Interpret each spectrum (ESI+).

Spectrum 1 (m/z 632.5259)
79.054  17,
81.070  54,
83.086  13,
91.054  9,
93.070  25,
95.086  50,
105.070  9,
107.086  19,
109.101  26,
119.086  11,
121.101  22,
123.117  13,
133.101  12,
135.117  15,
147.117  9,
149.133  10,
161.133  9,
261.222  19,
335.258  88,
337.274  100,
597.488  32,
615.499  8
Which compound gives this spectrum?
[M+NH4]+ of DG 18:2_18:3, C39H66O5 (rule-based lipid annotation). RT 5.4 min. Energy setting: 30.

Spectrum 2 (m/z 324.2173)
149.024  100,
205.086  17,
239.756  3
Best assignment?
The ion is C18H30NO4+. Class: Benzene and substituted derivatives. (p = 0.92). RT 5.4 min. Energy setting: 30.
Possible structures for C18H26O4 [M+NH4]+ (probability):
  Dipentyl phthalate, CCCCCOC(=O)c1ccccc1C(=O)OCCCCC: 10%
  something else: 90%

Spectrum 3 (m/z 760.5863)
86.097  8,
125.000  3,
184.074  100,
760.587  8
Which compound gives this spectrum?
C42H83NO8P+; most likely C42H82NO8P as [M+H]+. No structure assigned. Class: Glycerophospholipids. (p = 0.94). RT 5.4 min. Energy setting: 30.

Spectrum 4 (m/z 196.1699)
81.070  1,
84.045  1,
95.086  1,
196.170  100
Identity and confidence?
The ion is C12H22NO+. (p = 1.00). RT 5.4 min. Energy setting: 30.

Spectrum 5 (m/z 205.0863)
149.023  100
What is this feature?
The ion is C12H13O3+. Possibly formed in the source. (p = 0.96). RT 5.4 min. Energy setting: 30.

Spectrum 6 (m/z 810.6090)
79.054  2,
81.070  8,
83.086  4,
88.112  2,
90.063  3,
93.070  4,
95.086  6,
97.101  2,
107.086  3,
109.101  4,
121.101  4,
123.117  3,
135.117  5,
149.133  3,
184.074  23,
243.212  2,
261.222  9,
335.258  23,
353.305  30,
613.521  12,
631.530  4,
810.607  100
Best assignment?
Level 3: MGDG 18:3_19:1 | C46H80O10 | [M+NH4]+. RT 5.4 min. Energy setting: 30.

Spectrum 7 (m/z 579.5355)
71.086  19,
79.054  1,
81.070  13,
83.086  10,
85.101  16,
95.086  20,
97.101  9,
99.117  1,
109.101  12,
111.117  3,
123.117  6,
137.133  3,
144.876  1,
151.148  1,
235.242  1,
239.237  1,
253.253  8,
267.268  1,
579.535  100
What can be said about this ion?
The ion is C37H71O4+. Class: Glycerolipids. (p = 0.99). RT 5.4 min. Energy setting: 30.

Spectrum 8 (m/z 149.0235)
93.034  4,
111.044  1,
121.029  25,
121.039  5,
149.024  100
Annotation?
The ion is C8H5O3+. (p = 1.00). RT 5.4 min. Energy setting: 30.

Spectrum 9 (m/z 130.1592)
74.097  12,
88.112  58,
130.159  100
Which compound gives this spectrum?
The ion is C8H20N+. Class: Organonitrogen compounds. (p = 1.00). RT 5.4 min. Energy setting: 30.

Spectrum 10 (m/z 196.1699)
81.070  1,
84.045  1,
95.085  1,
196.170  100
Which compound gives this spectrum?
The ion is C12H22NO+. (p = 1.00). RT 5.4 min. Energy setting: 30.

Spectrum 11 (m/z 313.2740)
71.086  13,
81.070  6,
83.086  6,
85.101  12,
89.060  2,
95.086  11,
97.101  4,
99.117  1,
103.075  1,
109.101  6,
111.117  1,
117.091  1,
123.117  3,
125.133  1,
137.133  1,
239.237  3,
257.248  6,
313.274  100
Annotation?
The ion is C19H37O3+. Class: Glycerolipids. Possibly formed in the source. (p = 1.00). RT 5.4 min. Energy setting: 30.

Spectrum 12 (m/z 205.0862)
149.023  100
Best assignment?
The ion is C12H13O3+. Possibly formed in the source. (p = 1.00). RT 5.5 min. Energy setting: 30.

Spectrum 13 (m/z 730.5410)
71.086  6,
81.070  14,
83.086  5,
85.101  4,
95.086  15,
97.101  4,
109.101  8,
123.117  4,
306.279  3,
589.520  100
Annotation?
Level 3: PE 35:2 | C40H76NO8P | [M+H]+. RT 5.5 min. Energy setting: 30.

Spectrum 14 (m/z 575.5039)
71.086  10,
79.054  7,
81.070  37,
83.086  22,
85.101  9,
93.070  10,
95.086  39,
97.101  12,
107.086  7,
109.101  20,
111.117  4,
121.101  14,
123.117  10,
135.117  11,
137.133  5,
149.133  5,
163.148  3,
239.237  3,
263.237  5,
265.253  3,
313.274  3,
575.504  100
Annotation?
The ion is C37H67O4+. Class: Glycerolipids. (p = 0.99). RT 5.5 min. Energy setting: 30.

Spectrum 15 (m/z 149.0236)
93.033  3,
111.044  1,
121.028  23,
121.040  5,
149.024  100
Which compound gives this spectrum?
The ion is C8H5O3+. (p = 1.00). RT 5.5 min. Energy setting: 30.

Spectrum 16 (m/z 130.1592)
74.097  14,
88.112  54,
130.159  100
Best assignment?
The ion is C8H20N+. Class: Organonitrogen compounds. (p = 1.00). RT 5.5 min. Energy setting: 30.

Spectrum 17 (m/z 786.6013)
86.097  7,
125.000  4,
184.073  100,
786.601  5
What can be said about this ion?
The ion is C44H85NO8P+. Class: Glycerophospholipids. (p = 1.00). RT 5.5 min. Energy setting: 30.

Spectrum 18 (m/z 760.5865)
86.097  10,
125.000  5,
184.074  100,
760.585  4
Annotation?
C42H83NO8P+; most likely C42H82NO8P as [M+H]+. No structure assigned. Class: Glycerophospholipids. (p = 0.94). RT 5.5 min. Energy setting: 30.

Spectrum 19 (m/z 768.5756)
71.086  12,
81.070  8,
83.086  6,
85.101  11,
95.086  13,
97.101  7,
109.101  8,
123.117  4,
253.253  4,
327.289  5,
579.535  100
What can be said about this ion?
[M+NH4]+ of PG 34:0, C40H79O10P (rule-based lipid annotation). RT 5.5 min. Energy setting: 30.

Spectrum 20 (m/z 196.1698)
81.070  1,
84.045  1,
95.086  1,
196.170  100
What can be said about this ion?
The ion is C12H22NO+. (p = 1.00). RT 5.5 min. Energy setting: 30.

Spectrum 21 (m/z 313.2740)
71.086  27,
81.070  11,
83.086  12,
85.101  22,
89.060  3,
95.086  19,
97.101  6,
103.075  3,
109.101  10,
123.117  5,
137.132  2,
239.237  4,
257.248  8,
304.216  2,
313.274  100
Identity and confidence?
The ion is C19H37O3+. Class: Glycerolipids. Possibly formed in the source. (p = 1.00). RT 5.5 min. Energy setting: 30.

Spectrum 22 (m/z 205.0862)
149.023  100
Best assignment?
The ion is C12H13O3+. Possibly formed in the source. (p = 0.98). RT 5.5 min. Energy setting: 30.

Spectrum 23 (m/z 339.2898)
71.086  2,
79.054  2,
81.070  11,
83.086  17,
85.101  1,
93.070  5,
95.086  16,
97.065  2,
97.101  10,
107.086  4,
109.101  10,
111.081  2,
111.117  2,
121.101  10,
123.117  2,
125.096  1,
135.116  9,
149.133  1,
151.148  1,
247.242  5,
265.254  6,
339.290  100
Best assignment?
The ion is C21H39O3+. Class: Glycerolipids. (p = 1.00). RT 5.5 min. Energy setting: 30.

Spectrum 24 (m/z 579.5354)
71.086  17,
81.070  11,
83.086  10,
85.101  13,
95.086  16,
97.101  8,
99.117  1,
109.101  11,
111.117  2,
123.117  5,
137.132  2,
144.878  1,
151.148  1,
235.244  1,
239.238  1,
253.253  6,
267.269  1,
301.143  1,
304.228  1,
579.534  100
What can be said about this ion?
The ion is C37H71O4+. Class: Glycerolipids. (p = 0.99). RT 5.5 min. Energy setting: 30.

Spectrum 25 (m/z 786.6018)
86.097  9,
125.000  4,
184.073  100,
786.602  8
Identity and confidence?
The ion is C44H85NO8P+. Class: Glycerophospholipids. (p = 1.00). RT 5.5 min. Energy setting: 30.

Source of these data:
Species: Arabidopsis thaliana
Mass spectrometer: Thermo Q Exactive HF hybrid Orbitrap
Run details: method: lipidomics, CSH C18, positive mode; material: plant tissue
Project: Arabidopsis Nit1 knockout metabolomics
Repository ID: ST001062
